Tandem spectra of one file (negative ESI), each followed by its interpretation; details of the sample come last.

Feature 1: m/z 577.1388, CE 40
214.9625 100 [C4HF2O8-]
214.9356 81
112.9857 59 [C2F3O2-]
300.9962 50
68.9949 32 [CF3-]
324.8035 16
81.0603 15
189.2428 15
99.0321 14
125.0250 14 [C3H6FO4-]
70.9847 14
176.8295 13
Identity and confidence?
The ion is C21H28F3O15-. Another ion of the same compound would help confirm this. Estimated probability 0.98. RT 4.8 min.

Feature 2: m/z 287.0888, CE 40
241.0825 100 [C10H13N2O5- (loss of CH2O2)]
214.8686 15
219.1091 5
241.0556 4
88.0399 4
120.9968 3
125.0356 2
182.9896 2
219.0843 2
125.0250 2
151.0513 2
218.9840 2
116.9955 2
199.0435 1
190.9881 1
89.0434 1
147.0853 1
185.2013 1
277.1571 1
159.1535 1
267.1364 1
Which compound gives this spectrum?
The ion is C11H15N2O7-. Estimated probability 0.98. RT 4.9 min.

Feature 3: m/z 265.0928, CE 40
59.0126 100 [C2H3O2-]
89.0232 85 [C3H5O3- (loss of C7H12O5)]
265.0930 50 [C10H17O8- (precursor)]
85.0283 49 [C4H5O2- (loss of C6H12O6)]
71.0127 43 [C3H3O2- (loss of C7H14O6)]
119.0338 42 [C4H7O4- (loss of C6H10O4)]
101.0234 30 [C4H5O3- (loss of C6H12O5)]
113.0233 29 [C5H5O3- (loss of C5H12O5)]
179.0555 27 [C6H11O6- (loss of C4H6O2)]
111.0074 23 [C5H3O3- (loss of C5H14O5)]
93.0343 10 [C6H5O- (loss of C4H12O7)]
161.0468 8
137.0244 8 [C7H5O3- (loss of C3H12O5)]
143.0350 6 [C6H7O4- (loss of C4H10O4)]
135.0449 6 [C8H7O2- (loss of C2H10O6)]
87.0083 5 [C3H3O3- (loss of C7H14O5)]
149.0460 4
95.0133 4 [C5H3O2- (loss of C5H14O6)]
180.9927 4
112.9851 4
103.0402 3
Best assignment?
C10H17O8-; most likely C10H18O8 as [M-H]-. No structure assigned. Estimated probability 0.97. RT 4.8 min.
Ranked candidates for C10H18O8 [M-H]-: CC(C)(OC1OC(CO)C(O)C(O)C1O)C(=O)O 12% | not listed 88%

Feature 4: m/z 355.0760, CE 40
112.9844 100 [C2F3O2-]
193.0502 60
68.9946 56 [CF3-]
215.7761 39
295.1087 20
300.9794 14
59.0131 11 [C2H3O2-]
149.0612 10 [C6H10FO3-]
105.0706 10
71.0132 9 [C3H3O2-]
89.0237 9 [C3H5O3-]
113.0243 6
249.0628 5
Best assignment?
The ion is C12H14F3N2O7-. Another ion of the same compound would help confirm this. Estimated probability 0.97. RT 4.9 min.

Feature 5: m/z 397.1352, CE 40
397.1338 100 [C15H25O12- (precursor)]
113.0235 18 [C5H5O3-]
85.0283 18 [C4H5O2-]
218.1792 14
75.0076 12 [C2H3O3-]
71.0132 10 [C3H3O2-]
59.0131 8 [C2H3O2-]
167.0361 8
101.0242 6 [C4H5O3-]
99.0082 6 [C4H3O3-]
123.0449 6 [C7H7O2-]
300.9832 5
152.0124 5
87.0080 4 [C3H3O3-]
96.9595 4
57.0338 3 [C3H5O-]
221.1053 3
266.3088 3
What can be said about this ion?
The ion is C15H25O12-. Class: Organooxygen compounds. Estimated probability 1.00. RT 4.9 min.

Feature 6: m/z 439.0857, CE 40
439.0840 100 [C17H20NaO12- (precursor)]
239.1394 23
154.9952 20 [C4H4NaO5-]
289.0537 18 [C11H13O9- (loss of C6H7NaO3)]
249.0612 17
301.0024 13
72.9919 13 [C2HO3-]
71.0132 11 [C3H3O2-]
113.0242 10 [C5H5O3-]
133.0147 10
59.0130 9 [C2H3O2-]
195.0673 6
167.0350 6
295.1062 6
165.0556 6 [C9H9O3-]
89.0238 5 [C3H5O3-]
231.0656 5 [C13H11O4-]
85.0290 5 [C4H5O2-]
210.1152 5
101.0241 4 [C4H5O3-]
109.0650 4 [C7H9O-]
215.0184 4 [C8H7O7-]
Annotation?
The ion is C17H20NaO12-. Another ion of the same compound would help confirm this. Estimated probability 0.98. RT 5.1 min.

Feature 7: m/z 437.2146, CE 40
218.1031 100 [C9H16NO5-]
216.9337 62
88.0393 55 [C3H6NO2-]
146.0830 29
301.0005 14
96.9596 13
300.9689 9
59.0130 9 [C2H3O2-]
101.0229 8 [C4H5O3-]
123.0461 8
67.0087 8
89.0238 7 [C3H5O3-]
Annotation?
The ion is C18H33N2O10-. Estimated probability 1.00. RT 5.1 min.

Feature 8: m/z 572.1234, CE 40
134.0237 100 [C7H4NO2-]
526.1169 50
243.0481 17 [C8H12NaO7-]
162.0208 13
300.9764 11
118.0298 10 [C7H4NO-]
504.1439 9
71.0132 8 [C3H3O2-]
202.0138 7
113.0237 7 [C5H5O3-]
153.0177 6 [C7H5O4-]
59.0130 6 [C2H3O2-]
108.0450 6 [C6H6NO-]
180.0669 6
364.0699 5 [C9H18NO14-]
273.8810 4
302.2275 4
264.7045 4
What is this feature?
The ion is C21H27NNaO16-. Another ion of the same compound would help confirm this. Estimated probability 0.97. RT 5.1 min.

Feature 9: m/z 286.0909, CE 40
218.1029 100 [C9H16NO5- (loss of CHNaO2)]
88.0392 74 [C3H6NO2- (loss of C7H11NaO5)]
146.0813 41 [C6H12NO3- (loss of C4H5NaO4)]
286.0908 16 [C10H17NNaO7- (precursor)]
240.0853 9
71.0491 7 [C4H7O-]
213.9826 6
71.0127 6 [C3H3O2-]
138.0163 5 [C4H5NNaO3- (loss of C6H12O4)]
99.0440 3
214.0088 2
116.0707 1
183.9117 1
What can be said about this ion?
The ion is C10H17NNaO7-. Another ion of the same compound would help confirm this. Estimated probability 0.98. RT 5.0 min.

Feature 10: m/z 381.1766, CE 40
59.0126 100 [C2H3O2-]
146.0814 91
99.0441 68 [C5H7O2-]
71.0127 66 [C3H3O2-]
57.0334 61 [C3H5O-]
147.0851 59
101.0233 52 [C4H5O3-]
237.0978 48
125.0233 33 [C6H5O3-]
96.9590 29
113.0233 28 [C5H5O3-]
279.1086 24
89.0232 22 [C3H5O3-]
85.0284 21 [C4H5O2-]
161.0448 18 [C6H9O5-]
351.2043 16
269.1615 14
217.2290 14
173.0219 13
72.0159 11
119.0351 11 [C4H7O4-]
309.1434 11
What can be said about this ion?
The ion is C16H29O10-. Estimated probability 0.91. RT 5.1 min.

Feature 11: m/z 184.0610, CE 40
184.0610 100 [C8H10NO4- (precursor)]
112.0393 61 [C5H6NO2- (loss of C3H4O2)]
124.0394 48 [C6H6NO2- (loss of C2H4O2)]
140.0707 30 [C7H10NO2- (loss of CO2)]
59.0126 27 [C2H3O2- (loss of C6H7NO2)]
98.0237 19 [C4H4NO2- (loss of C4H6O2)]
71.0127 8 [C3H3O2- (loss of C5H7NO2)]
122.0599 7 [C7H8NO- (loss of CH2O3)]
166.0500 5 [C8H8NO3- (loss of H2O)]
84.0441 4 [C4H6NO- (loss of C4H4O3)]
97.0167 3
94.0289 2
117.9986 1
70.0291 1
95.0500 1
113.0240 1
110.0241 1
138.0562 1
What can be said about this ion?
The ion is C8H10NO4-. Estimated probability 1.00. RT 5.1 min.

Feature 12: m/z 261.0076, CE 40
261.0072 100 [C9H9O7S- (precursor)]
181.0501 67 [C9H9O4- (loss of SO3)]
214.8658 39
163.0393 26 [C9H7O3- (loss of H2O4S)]
119.0491 24 [C8H7O- (loss of CH2O6S)]
135.0443 17 [C8H7O2- (loss of CH2O5S)]
59.0130 9 [C2H3O2-]
93.0342 9 [C6H5O- (loss of C3H4O6S)]
199.0083 7
83.0497 6 [C5H7O- (loss of C4H2O6S)]
181.0885 6
177.0179 6 [C9H5O4- (loss of H4O3S)]
115.0401 5 [C5H7O3- (loss of C4H2O4S)]
72.9923 5 [C2HO3- (loss of C7H8O4S)]
215.0055 5
243.1272 5
79.9566 4
123.0815 4
57.0338 4 [C3H5O-]
128.9972 3
173.2240 3
What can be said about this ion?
The ion is C9H9O7S-. Estimated probability 1.00. RT 5.1 min.

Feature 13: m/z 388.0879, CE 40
388.0866 100 [C14H15N5NaO7- (precursor)]
138.0185 54 [C6H4NO3-]
300.9899 50
249.0620 49 [C10H9N4O4- (loss of C4H6NNaO3)]
94.0286 48 [C5H4NO-]
122.0250 29 [C6H4NO2-]
59.0130 21 [C2H3O2-]
113.0241 18 [C5H5O3-]
342.1176 18
89.0240 12 [C3H5O3-]
75.0075 11 [C2H3O3-]
71.0131 11 [C3H3O2-]
125.0455 10
75.9489 10
141.0307 9
50.9942 9
93.9836 8
Best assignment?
The ion is C14H15N5NaO7-. Another ion of the same compound would help confirm this. Estimated probability 0.96. RT 4.9 min.

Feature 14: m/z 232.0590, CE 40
164.0709 100 [C9H10NO2- (loss of CHNaO2)]
147.0442 30 [C9H7O2- (loss of CH4NNaO2)]
232.0622 9
72.0079 8 [C2H2NO2- (loss of C8H9NaO2)]
215.9040 6
187.9417 4
164.0489 3
99.9255 3
103.0552 2
115.9208 2
116.9282 1
129.0188 1
214.0739 1
102.0558 1
What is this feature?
Phenylalanine, NC(Cc1ccccc1)C(=O)O; C9H11NO2, [M-H+HCOONa]-. No standard was run. Class: Carboxylic acids and derivatives. Another ion of the same compound would help confirm this. Estimated probability 0.90. RT 4.9 min.

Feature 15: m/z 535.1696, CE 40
165.0549 100 [C9H9O3-]
150.0311 79 [C8H6O3-•]
489.1631 72
59.0129 26 [C2H3O2-]
300.9756 20
323.1006 20
89.0236 17 [C3H5O3-]
101.0238 16 [C4H5O3-]
71.0129 16 [C3H3O2-]
119.0345 14 [C4H7O4-]
251.7320 10
203.1324 10
353.3684 10
88.9676 8
59.0750 8
What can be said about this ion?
The ion is C22H31O15-. Class: Organooxygen compounds. Estimated probability 1.00. RT 5.0 min.

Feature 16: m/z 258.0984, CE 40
258.0981 100 [C11H16NO6- (precursor)]
130.0861 24 [C6H12NO2- (loss of C5H4O4)]
129.0184 21 [C5H5O4- (loss of C6H11NO2)]
240.0908 13
196.0988 10
212.0937 9
85.0286 9 [C4H5O2- (loss of C7H11NO4)]
150.0921 8 [C9H12NO- (loss of C2H4O5)]
217.0130 8
216.9761 7
82.0289 6 [C4H4NO- (loss of C7H12O5)]
128.0716 6 [C6H10NO2- (loss of C5H6O4)]
88.0393 6 [C3H6NO2- (loss of C8H10O4)]
143.1188 5
101.0241 5 [C4H5O3- (loss of C7H11NO3)]
168.1028 5 [C9H14NO2- (loss of C2H2O4)]
70.0288 5 [C3H4NO- (loss of C8H12O5)]
102.0554 5 [C4H8NO2- (loss of C7H8O4)]
152.1081 4 [C9H14NO- (loss of C2H2O5)]
105.0416 4
113.0248 4
100.0401 4 [C4H6NO2- (loss of C7H10O4)]
Annotation?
The ion is C11H16NO6-. Estimated probability 1.00. RT 5.1 min.

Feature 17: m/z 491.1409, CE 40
167.0343 100 [C8H7O4-]
214.1644 27
123.0441 21 [C7H7O2-]
491.1434 13 [C20H27O14- (precursor)]
152.0108 12 [C7H4O4-•]
89.0232 10 [C3H5O3-]
59.0127 8 [C2H3O2-]
71.0131 8 [C3H3O2-]
301.0016 7
323.1032 7
101.0239 6 [C4H5O3-]
209.0473 6
119.0349 5 [C4H7O4-]
113.0240 4 [C5H5O3-]
108.0213 4
91.0184 3
221.0684 3
214.1397 3
179.0570 3
166.0512 2
226.7783 2
108.0456 2
Which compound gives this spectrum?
The ion is C20H27O14-. Class: Tannins. Estimated probability 1.00. RT 5.0 min.

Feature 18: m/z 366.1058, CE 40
134.0462 100 [C5H4N5-]
132.0658 54 [C5H10NO3-]
71.0126 49 [C3H3O2-]
366.1063 42 [C14H16N5O7- (precursor)]
250.0980 37
300.9950 36
160.0417 28
115.0041 26
160.0636 20 [C9H8N2O-•]
89.0239 18 [C3H5O3-]
59.0129 18 [C2H3O2-]
294.1240 14
323.0974 12 [C13H15N4O6- (loss of HNCO)]
206.0697 11
101.0237 10 [C4H5O3-]
306.0962 10 [C13H14N4O5-•]
280.8756 9
Identity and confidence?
The ion is C14H16N5O7-. Estimated probability 0.98. RT 4.9 min.

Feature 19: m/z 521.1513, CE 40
197.0451 100 [C9H9O5-]
215.0666 32
182.0221 20
153.0550 20 [C8H9O3-]
121.0287 18 [C7H5O2-]
300.9941 10
71.0132 9 [C3H3O2-]
59.0130 7 [C2H3O2-]
101.0236 6 [C4H5O3-]
89.0237 6 [C3H5O3-]
113.0239 6 [C5H5O3-]
239.0582 6
119.0345 5 [C4H7O4-]
179.0572 5
166.9995 4
138.0320 4
123.0088 3
323.1017 3
161.0446 3
277.0340 3
73.9014 3
120.8863 3
What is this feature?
The ion is C21H29O15-. Class: Tannins. Estimated probability 0.99. RT 5.1 min.

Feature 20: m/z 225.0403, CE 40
153.0548 100 [C8H9O3- (loss of C2O3)]
138.0312 45 [C7H6O3-•]
121.0285 41 [C7H5O2- (loss of C3H4O4)]
123.0077 22
181.0975 20
216.1603 13
92.9946 13
89.0233 11 [C3H5O3- (loss of C7H4O3)]
151.0024 10
111.0051 10
82.0288 9
142.9914 9
225.0426 9
166.0287 8
140.9975 7
59.0130 7 [C2H3O2- (loss of C8H6O4)]
130.9924 4
204.9930 4
216.1349 4
106.0051 4
157.0128 3
71.0131 3
What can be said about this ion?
The ion is C10H9O6-. Estimated probability 0.99. RT 4.9 min.

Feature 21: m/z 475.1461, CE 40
125.0234 100 [C6H5O3-]
168.0057 69 [C7H4O5-•]
169.0501 67 [C8H9O4-]
154.0264 54 [C7H6O4-•]
57.0339 50 [C3H5O-]
153.0184 43 [C7H5O4-]
300.9765 39
101.0245 34 [C4H5O3-]
167.0363 34
139.0045 33
59.0132 33 [C2H3O2-]
331.1092 30
149.9968 29
168.0447 28
373.1198 26
99.0452 26 [C5H7O2-]
331.0704 24
272.0932 23
273.0943 21
439.0893 20
128.0351 20
161.0257 17
What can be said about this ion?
The ion is C20H27O13-. Estimated probability 1.00. RT 5.2 min.

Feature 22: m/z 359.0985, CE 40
197.0450 100 [C9H9O5- (loss of C6H10O5)]
138.0313 44 [C7H6O3-•]
96.9590 36
182.0215 35 [C8H6O5-•]
259.0130 33
123.0078 26
153.0548 19 [C8H9O3-]
166.9976 9
241.0025 7
59.0127 6 [C2H3O2-]
301.0002 5
89.0233 4
101.0232 3
71.0131 3
95.0134 2
113.0238 2
78.9583 2
155.0347 2
85.0289 2
119.0343 2
279.1079 1
99.0442 1
Annotation?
The ion is C15H19O10-. Estimated probability 1.00. RT 5.0 min.

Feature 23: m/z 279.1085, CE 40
279.1082 100 [C11H19O8- (precursor)]
59.0126 45 [C2H3O2-]
89.0232 32 [C3H5O3- (loss of C8H14O5)]
71.0126 18 [C3H3O2-]
117.0545 18 [C5H9O3- (loss of C6H10O5)]
99.0440 17 [C5H7O2- (loss of C6H12O6)]
101.0233 16 [C4H5O3- (loss of C7H14O5)]
119.0339 16 [C4H7O4- (loss of C7H12O4)]
113.0234 10 [C5H5O3- (loss of C6H14O5)]
179.0549 5 [C6H11O6- (loss of C5H8O2)]
85.0283 4 [C4H5O2- (loss of C7H14O6)]
178.0524 3
263.1074 3
95.0137 2 [C5H3O2- (loss of C6H16O6)]
149.0616 2
71.0497 2 [C4H7O-]
143.0351 2 [C6H7O4- (loss of C5H12O4)]
161.0467 2
264.1161 2
160.0277 2
211.0625 2
131.0352 1
Annotation?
The ion is C11H19O8-. Estimated probability 1.00. RT 5.1 min.

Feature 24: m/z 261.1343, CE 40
261.1343 100 [C12H21O6- (precursor)]
181.0500 71 [C9H9O4- (loss of C3H12O2)]
217.0293 37
163.0395 34 [C9H7O3- (loss of C3H14O3)]
119.0492 33 [C8H7O- (loss of C4H14O5)]
135.0454 15
199.0086 14
83.0499 14 [C5H7O- (loss of C7H14O5)]
59.0128 10 [C2H3O2-]
93.0338 9 [C6H5O- (loss of C6H16O5)]
72.9924 9 [C2HO3- (loss of C10H20O3)]
128.9959 7
243.1266 7
193.0135 6
177.0172 6
157.0117 6
97.0655 6 [C6H9O- (loss of C6H12O5)]
79.9568 6
101.0241 6 [C4H5O3- (loss of C8H16O3)]
220.9868 6
87.0442 5 [C4H7O2- (loss of C8H14O4)]
57.0336 5 [C3H5O-]
What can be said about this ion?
The ion is C12H21O6-. Estimated probability 0.98. RT 5.1 min.

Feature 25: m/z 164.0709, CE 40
147.0442 100 [C9H7O2- (loss of NH3)]
164.0708 82 [C9H10NO2- (precursor)]
72.0079 24 [C2H2NO2- (loss of C7H8)]
103.0541 3
149.0235 2
121.0281 2
91.0539 2
93.0333 2
136.9316 1
120.0443 1
Annotation?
Phenylalanine, NC(Cc1ccccc1)C(=O)O; C9H11NO2, [M-H]-. No standard was run. Estimated probability 0.97. RT 5.1 min.
Ranked candidates for C9H11NO2 [M-H]-: Phenylalanine, NC(Cc1ccccc1)C(=O)O 97% | not listed 3%

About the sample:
Source: Triticum aestivum
MS platform: Thermo Q Exactive HF-X Orbitrap
This injection: strain: Zhoumai 22; extract: 80% methanol; method: negative polarity, C18; material: grain; cultivar: ZM22; chromatography: Reversed phase; Thermo Hypersil GOLD C18 (100 x 2.1mm, 1.9um)
Data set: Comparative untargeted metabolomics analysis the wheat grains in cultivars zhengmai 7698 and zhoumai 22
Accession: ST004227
